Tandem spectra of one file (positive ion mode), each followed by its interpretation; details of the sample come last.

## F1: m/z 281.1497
moz:116.071 i:48 assignment:C5H10NO2+ loss of C9H11NO2, moz:118.086 i:44 assignment:C5H12NO2+ loss of C9H9NO2, moz:120.081 i:88, moz:122.060 i:45, moz:129.102 i:34, moz:136.076 i:999 assignment:C8H10NO+ loss of C6H11NO3, moz:137.079 i:81, moz:165.055 i:48, moz:175.119 i:49, moz:182.081 i:169, moz:216.123 i:47, moz:235.145 i:86 assignment:C13H19N2O2+ loss of CH2O2, moz:240.153 i:163, moz:244.118 i:56, moz:246.098 i:32, moz:262.129 i:96, moz:263.132 i:43, moz:264.123 i:52 assignment:C14H18NO4+ loss of NH3, moz:281.150 i:165 assignment:C14H21N2O4+ precursor
Annotation: [M+H]+ of C14H20N2O4. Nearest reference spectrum Tyrosyl-Valine, CC(C)C(NC(=O)C(N)Cc1ccc(O)cc1)C(=O)O; the fit is partial, so an isomer is as likely. Retention 0.6 min.

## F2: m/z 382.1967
moz:101.071 i:39, moz:132.102 i:54 assignment:C6H14NO2+, moz:173.129 i:999 assignment:C8H17N2O2+, moz:174.132 i:57, moz:182.081 i:66 assignment:C9H12NO3+, moz:197.129 i:63 assignment:C10H17N2O2+ loss of C8H11NO4, moz:201.123 i:218 assignment:C9H17N2O3+ loss of C9H11NO3, moz:219.134 i:106 assignment:C9H19N2O4+ loss of C9H9NO2, moz:243.134 i:77 assignment:C11H19N2O4+ loss of C7H9NO2, moz:261.145 i:46 assignment:C11H21N2O5+ loss of C7H7NO, moz:297.145 i:52 assignment:C14H21N2O5+ loss of C4H7NO
Annotation: Likely formula C18H27N3O6 ([M+H]+, ion C18H28N3O6+). Estimated probability 0.91. Retention 1.0 min.

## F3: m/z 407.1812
moz:120.081 i:110, moz:122.060 i:94 assignment:C7H8NO+, moz:129.102 i:121, moz:132.066 i:94 assignment:C5H10NO3+, moz:136.076 i:152 assignment:C8H10NO+, moz:147.113 i:132 assignment:C6H15N2O2+, moz:168.066 i:127 assignment:C8H10NO3+, moz:175.119 i:229, moz:186.076 i:106 assignment:C8H12NO4+, moz:196.097 i:94 assignment:C10H14NO3+, moz:199.108 i:123 assignment:C9H15N2O3+, moz:214.107 i:110 assignment:C10H16NO4+ loss of C10H11NO3, moz:227.103 i:95 assignment:C10H15N2O4+ loss of C10H12O3, moz:231.134 i:132 assignment:C10H19N2O4+ loss of C10H8O3, moz:233.165 i:117 assignment:C14H21N2O+ loss of C6H6O6, moz:263.139 i:194 assignment:C14H19N2O3+ loss of C6H8O4, moz:270.098 i:130 assignment:C12H16NO6+ loss of C8H11NO, moz:287.100 i:117 assignment:C12H17NO7+•, moz:341.152 i:142, moz:371.162 i:98 assignment:C20H23N2O5+ loss of 2 H2O, moz:389.171 i:999 assignment:C20H25N2O6+ loss of H2O, moz:390.176 i:210
Annotation: Likely formula C20H26N2O7 ([M+H]+, ion C20H27N2O7+). Estimated probability 0.80. Retention 1.3 min.

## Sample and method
Source: Viridibacillus sp. OK051
MS platform: Q Exactive
Method: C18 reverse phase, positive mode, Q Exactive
Medium: R2A
Extract: methanol-water (1:1)
Material: culture supernatant
Strain: Viridibacillus sp. OK051
Title: Populus trees 153 microbial isolates
Tags: Populus tree, Plant-microbiome
